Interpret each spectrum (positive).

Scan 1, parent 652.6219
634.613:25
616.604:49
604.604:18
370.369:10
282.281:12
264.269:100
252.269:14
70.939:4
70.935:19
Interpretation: Likely formula C41H81NO4 ([M+H]+, ion C41H82NO4+). (p = 0.92). RT = 1199 s.
Assigned peaks: 252.269 = C17H34N+; 264.269 = C18H34N+; 370.369 = C23H48NO2+; 604.604 = C40H78NO2+ loss of CH4O2; 616.604 = C41H78NO2+ loss of 2 H2O; 634.613 = C41H80NO3+ loss of H2O

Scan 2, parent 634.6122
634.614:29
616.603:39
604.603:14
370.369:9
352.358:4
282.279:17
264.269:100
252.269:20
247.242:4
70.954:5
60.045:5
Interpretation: [M+H]+ of Cer 18:1;O2/23:1, C41H79NO3 (rule-based lipid annotation). Possibly an in-source product of scan 1. RT = 1199 s.
Assigned peaks: 60.045 = C2H6NO+; 247.242 = C18H31+; 252.269 = C17H34N+; 264.269 = C18H34N+; 282.279 = C18H36NO+; 352.358 = C23H46NO+; 370.369 = C23H48NO2+; 604.603 = C40H78NO2+ loss of CH2O; 616.603 = C41H78NO2+ loss of H2O; 634.614 = C41H80NO3+ precursor

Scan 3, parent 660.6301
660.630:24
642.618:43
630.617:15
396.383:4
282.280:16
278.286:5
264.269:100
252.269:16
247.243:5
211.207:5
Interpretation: [M+H]+ of Cer 18:1;O2/25:2, C43H81NO3 (rule-based lipid annotation). Double-bond positions are not determined. RT = 1199 s.
Assigned peaks: 211.207 = C14H27O+; 247.243 = C18H31+; 252.269 = C17H34N+; 264.269 = C18H34N+; 278.286 = C19H36N+; 282.280 = C18H36NO+; 396.383 = C25H50NO2+; 630.617 = C42H80NO2+ loss of CH2O; 642.618 = C43H80NO2+ loss of H2O; 660.630 = C43H82NO3+ precursor

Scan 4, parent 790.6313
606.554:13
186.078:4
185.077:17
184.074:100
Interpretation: Level 3: PC 36:0 | C44H88NO8P | [M+H]+. Only the total of carbons and double bonds is known. RT = 1199 s

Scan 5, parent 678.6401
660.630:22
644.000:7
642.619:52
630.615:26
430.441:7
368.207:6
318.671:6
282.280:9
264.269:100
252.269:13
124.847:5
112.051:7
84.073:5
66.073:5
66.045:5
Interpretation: Likely formula C43H83NO4 ([M+H]+, ion C43H84NO4+). (p = 0.94). RT = 1200 s.
Assigned peaks: 252.269 = C17H34N+; 264.269 = C18H34N+; 282.280 = C18H36NO+; 430.441 = C30H56N+; 642.619 = C43H80NO2+ loss of 2 H2O; 660.630 = C43H82NO3+ loss of H2O

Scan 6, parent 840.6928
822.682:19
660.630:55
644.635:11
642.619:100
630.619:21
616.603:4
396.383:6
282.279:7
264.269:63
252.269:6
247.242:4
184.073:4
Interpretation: Likely formula C49H93NO9 ([M+H]+, ion C49H94NO9+). (p = 0.99). RT = 1200 s.
Assigned peaks: 247.242 = C18H31+; 252.269 = C17H34N+; 264.269 = C18H34N+; 282.279 = C18H36NO+; 396.383 = C25H50NO2+; 616.603 = C41H78NO2+; 630.619 = C42H80NO2+; 642.619 = C43H80NO2+ loss of C6H14O7; 644.635 = C43H82NO2+ loss of C6H12O7; 660.630 = C43H82NO3+ loss of C6H12O6; 822.682 = C49H92NO8+ loss of H2O

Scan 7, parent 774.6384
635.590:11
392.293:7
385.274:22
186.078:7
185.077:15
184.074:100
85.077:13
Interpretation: ether phosphatidylcholine; PC O-36:1; C44H88NO7P; [M+H]+. RT = 1201 s.
Assigned peaks: 385.274 = C25H37O3+

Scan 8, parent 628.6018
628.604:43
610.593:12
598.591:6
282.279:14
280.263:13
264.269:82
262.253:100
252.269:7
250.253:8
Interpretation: Composition C42H78NO2+; not identified further. (p = 0.99). RT = 1201 s.
Assigned peaks: 250.253 = C17H32N+; 252.269 = C17H34N+; 262.253 = C18H32N+; 264.269 = C18H34N+; 280.263 = C18H34NO+; 282.279 = C18H36NO+; 598.591 = C41H76NO+ loss of CH2O; 610.593 = C42H76NO+ loss of H2O; 628.604 = C42H78NO2+ precursor

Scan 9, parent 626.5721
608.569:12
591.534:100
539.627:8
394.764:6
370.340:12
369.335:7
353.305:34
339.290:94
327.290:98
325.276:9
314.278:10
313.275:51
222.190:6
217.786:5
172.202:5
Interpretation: Level 3: DG 35:1 | C38H72O5 | [M+NH4]+. RT = 1202 s.
Assigned peaks: 313.275 = C19H37O3+; 327.290 = C20H39O3+; 339.290 = C21H39O3+; 353.305 = C22H41O3+; 591.534 = C38H71O4+ loss of H2O + NH3

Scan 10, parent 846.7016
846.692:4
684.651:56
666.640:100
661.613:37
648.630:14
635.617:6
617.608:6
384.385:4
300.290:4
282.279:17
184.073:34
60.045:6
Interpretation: C48H95NO10, [M+H]+: HexCer 42:0;O4 or an isomer (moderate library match). Only the total of carbons and double bonds is known. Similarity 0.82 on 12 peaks. RT = 1203 s.
Assigned peaks: 282.279 = C18H36NO+; 300.290 = C18H38NO2+; 384.385 = C24H50NO2+; 648.630 = C42H82NO3+ loss of C6H14O7; 666.640 = C42H84NO4+ loss of C6H12O6

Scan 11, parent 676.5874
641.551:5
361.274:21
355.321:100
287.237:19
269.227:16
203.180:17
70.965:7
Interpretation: Head-group and chain ions give diacylglycerol: DG 19:0_20:4, C42H74O5, [M+NH4]+. Chain lengths come from the fragments; sn-positions and double-bond positions are open. RT = 1205 s.
Assigned peaks: 203.180 = C15H23+; 269.227 = C20H29+; 287.237 = C20H31O+; 355.321 = C22H43O3+; 361.274 = C23H37O3+; 641.551 = C42H73O4+ loss of H2O + NH3

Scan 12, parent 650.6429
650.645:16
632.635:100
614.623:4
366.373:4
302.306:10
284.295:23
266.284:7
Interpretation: Composition C42H84NO3+; not identified further. (p = 1.00). RT = 1205 s.
Assigned peaks: 266.284 = C18H36N+; 284.295 = C18H38NO+; 302.306 = C18H40NO2+; 366.373 = C24H48NO+; 614.623 = C42H80NO+ loss of 2 H2O; 632.635 = C42H82NO2+ loss of H2O; 650.645 = C42H84NO3+ precursor

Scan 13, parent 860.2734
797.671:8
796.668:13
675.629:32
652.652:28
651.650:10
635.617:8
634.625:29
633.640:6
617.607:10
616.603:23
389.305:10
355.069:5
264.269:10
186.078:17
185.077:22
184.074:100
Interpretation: No annotation. RT = 1206 s

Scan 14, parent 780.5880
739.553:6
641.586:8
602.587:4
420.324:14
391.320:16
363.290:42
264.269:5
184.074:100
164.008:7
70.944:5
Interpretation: Ion formula probably C45H83NO7P+. (p = 0.71). RT = 1207 s.
Assigned peaks: 264.269 = C18H34N+; 363.290 = C23H39O3+; 391.320 = C25H43O3+; 420.324 = C22H47NO4P+; 602.587 = C40H76NO2+ loss of C5H7O5P; 641.586 = C43H77O3+ loss of C2H6NO4P

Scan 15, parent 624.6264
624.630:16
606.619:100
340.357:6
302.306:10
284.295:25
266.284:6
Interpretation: Composition C40H82NO3+; not identified further. Likely class: Sphingolipids. (p = 1.00). RT = 1207 s.
Assigned peaks: 266.284 = C18H36N+; 284.295 = C18H38NO+; 302.306 = C18H40NO2+; 340.357 = C22H46NO+; 606.619 = C40H80NO2+ loss of H2O; 624.630 = C40H82NO3+ precursor

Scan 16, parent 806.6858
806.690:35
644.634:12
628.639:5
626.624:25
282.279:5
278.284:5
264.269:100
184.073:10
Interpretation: Likely formula C49H93NO8 ([M+H-H2O]+, ion C49H92NO7+). (p = 0.92). RT = 1209 s.
Assigned peaks: 264.269 = C18H34N+; 278.284 = C19H36N+; 282.279 = C18H36NO+; 626.624 = C43H80NO+ loss of C6H12O6; 628.639 = C43H82NO+ loss of C6H10O6; 644.634 = C43H82NO2+ loss of C6H10O5; 806.690 = C49H92NO7+ precursor

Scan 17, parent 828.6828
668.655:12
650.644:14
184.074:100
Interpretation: ether phosphatidylcholine; PC O-40:2; C48H94NO7P; [M+H]+. Sum composition; the individual chains are not resolved. RT = 1211 s.
Assigned peaks: 650.644 = C42H84NO3+ loss of C6H11O4P; 668.655 = C42H86NO4+ loss of C6H9O3P

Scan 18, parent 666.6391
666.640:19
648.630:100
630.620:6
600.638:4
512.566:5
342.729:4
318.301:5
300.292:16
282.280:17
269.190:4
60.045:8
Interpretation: Composition C42H84NO4+; not identified further. Likely class: Sphingolipids. (p = 1.00). RT = 1211 s.
Assigned peaks: 60.045 = C2H6NO+; 282.280 = C18H36NO+; 318.301 = C18H40NO3+; 630.620 = C42H80NO2+ loss of 2 H2O; 648.630 = C42H82NO3+ loss of H2O; 666.640 = C42H84NO4+ precursor

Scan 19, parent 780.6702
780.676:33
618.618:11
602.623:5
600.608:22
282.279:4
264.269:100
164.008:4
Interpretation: Composition C47H90NO7+; not identified further. (p = 0.98). RT = 1212 s.
Assigned peaks: 264.269 = C18H34N+; 282.279 = C18H36NO+; 600.608 = C41H78NO+ loss of C6H12O6; 602.623 = C41H80NO+ loss of C6H10O6; 618.618 = C41H80NO2+ loss of C6H10O5; 780.676 = C47H90NO7+ precursor

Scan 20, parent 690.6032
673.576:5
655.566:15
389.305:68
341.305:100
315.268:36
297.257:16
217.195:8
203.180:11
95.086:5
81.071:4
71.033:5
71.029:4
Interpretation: [M+NH4]+ of DG 18:0_22:4, C43H76O5 (rule-based lipid annotation). RT = 1212 s.
Assigned peaks: 81.071 = C6H9+; 95.086 = C7H11+; 203.180 = C15H23+; 217.195 = C16H25+; 297.257 = C22H33+; 315.268 = C22H35O+; 341.305 = C21H41O3+; 389.305 = C25H41O3+; 655.566 = C43H75O4+ loss of H2O + NH3; 673.576 = C43H77O5+ loss of NH3

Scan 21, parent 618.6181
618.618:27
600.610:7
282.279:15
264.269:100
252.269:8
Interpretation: Composition C41H80NO2+; not identified further. (p = 1.00). RT = 1212 s.
Assigned peaks: 252.269 = C17H34N+; 264.269 = C18H34N+; 282.279 = C18H36NO+; 600.610 = C41H78NO+ loss of H2O; 618.618 = C41H80NO2+ precursor

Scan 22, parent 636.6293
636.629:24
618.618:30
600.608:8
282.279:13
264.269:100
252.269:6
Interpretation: Fragments are those of a ceramide. Mass fits Cer 18:1;O2/23:0, C41H81NO3, as [M+H]+. Double-bond positions are not determined. RT = 1212 s.
Assigned peaks: 252.269 = C17H34N+; 264.269 = C18H34N+; 282.279 = C18H36NO+; 600.608 = C41H78NO+ loss of 2 H2O; 618.618 = C41H80NO2+ loss of H2O; 636.629 = C41H82NO3+ precursor

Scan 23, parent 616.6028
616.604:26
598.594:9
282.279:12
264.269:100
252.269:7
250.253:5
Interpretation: Composition C41H78NO2+; not identified further. (p = 0.99). RT = 1214 s.
Assigned peaks: 250.253 = C17H32N+; 252.269 = C17H34N+; 264.269 = C18H34N+; 282.279 = C18H36NO+; 598.594 = C41H76NO+ loss of H2O; 616.604 = C41H78NO2+ precursor

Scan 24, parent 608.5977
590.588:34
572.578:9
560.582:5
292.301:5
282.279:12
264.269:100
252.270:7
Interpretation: Fragments are those of a ceramide. Mass fits Cer 18:1;O2/21:0, C39H77NO3, as [M+H]+. RT = 1215 s.
Assigned peaks: 252.270 = C17H34N+; 264.269 = C18H34N+; 282.279 = C18H36NO+; 292.301 = C20H38N+; 572.578 = C39H74NO+ loss of 2 H2O; 590.588 = C39H76NO2+ loss of H2O

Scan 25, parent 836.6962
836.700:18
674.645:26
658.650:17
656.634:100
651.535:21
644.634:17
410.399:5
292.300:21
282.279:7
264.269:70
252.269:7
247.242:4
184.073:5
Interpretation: Fragments are those of a hexosylceramide. Mass fits HexCer 44:3;O2, C50H93NO8, as [M+H]+. RT = 1215 s.
Assigned peaks: 247.242 = C18H31+; 252.269 = C17H34N+; 264.269 = C18H34N+; 282.279 = C18H36NO+; 292.300 = C20H38N+; 410.399 = C26H52NO2+; 644.634 = C43H82NO2+ loss of C7H12O6; 656.634 = C44H82NO2+ loss of C6H12O6; 658.650 = C44H84NO2+ loss of C6H10O6; 674.645 = C44H84NO3+ loss of C6H10O5; 836.700 = C50H94NO8+ precursor

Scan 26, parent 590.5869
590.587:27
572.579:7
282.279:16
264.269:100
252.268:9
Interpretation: Composition C39H76NO2+; not identified further. (p = 0.99). RT = 1215 s.
Assigned peaks: 252.268 = C17H34N+; 264.269 = C18H34N+; 282.279 = C18H36NO+; 572.579 = C39H74NO+ loss of H2O; 590.587 = C39H76NO2+ precursor

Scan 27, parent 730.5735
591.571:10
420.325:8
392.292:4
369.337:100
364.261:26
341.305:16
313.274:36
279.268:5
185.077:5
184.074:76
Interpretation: Composition C41H81NO7P+; not identified further. (p = 0.97). RT = 1216 s.
Assigned peaks: 279.268 = C19H35O+; 313.274 = C19H37O3+; 341.305 = C21H41O3+; 364.261 = C18H39NO4P+; 369.337 = C23H45O3+; 392.292 = C20H43NO4P+; 420.325 = C22H47NO4P+; 591.571 = C39H75O3+ loss of C2H6NO4P

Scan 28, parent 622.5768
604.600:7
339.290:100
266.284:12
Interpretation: Likely formula C39H72O4 ([M+NH4]+, ion C39H76NO4+). Likely class: Glycerolipids. (p = 0.91). RT = 1216 s.
Assigned peaks: 266.284 = C18H36N+; 339.290 = C21H39O3+

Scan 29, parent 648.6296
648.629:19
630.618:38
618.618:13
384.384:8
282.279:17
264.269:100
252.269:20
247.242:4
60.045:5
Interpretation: [M+H]+ of Cer 18:1;O2/24:1, C42H81NO3 (rule-based lipid annotation). RT = 1216 s.
Assigned peaks: 60.045 = C2H6NO+; 247.242 = C18H31+; 252.269 = C17H34N+; 264.269 = C18H34N+; 282.279 = C18H36NO+; 384.384 = C24H50NO2+; 618.618 = C41H80NO2+ loss of CH2O; 630.618 = C42H80NO2+ loss of H2O; 648.629 = C42H82NO3+ precursor

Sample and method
Organism or sample type: Mus musculus
Mass spectrometer: Q Exactive
Study design: LC-MS/MS data from mouse whole brain lipid extracts and lipid standard mixes were acquired to support FDR-controlled metabolite annotation for imaging mass spectrometry. The runs differ mainly in collision energy and sample type (brain extract vs standard mix).
Genotype: wild type
Extract: chloroform lipid extract, 3x diluted
Material: whole brain
Title: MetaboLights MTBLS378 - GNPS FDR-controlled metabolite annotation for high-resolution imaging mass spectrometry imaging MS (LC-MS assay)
Tags: GNPS Metabolomics MetaboLights
MassIVE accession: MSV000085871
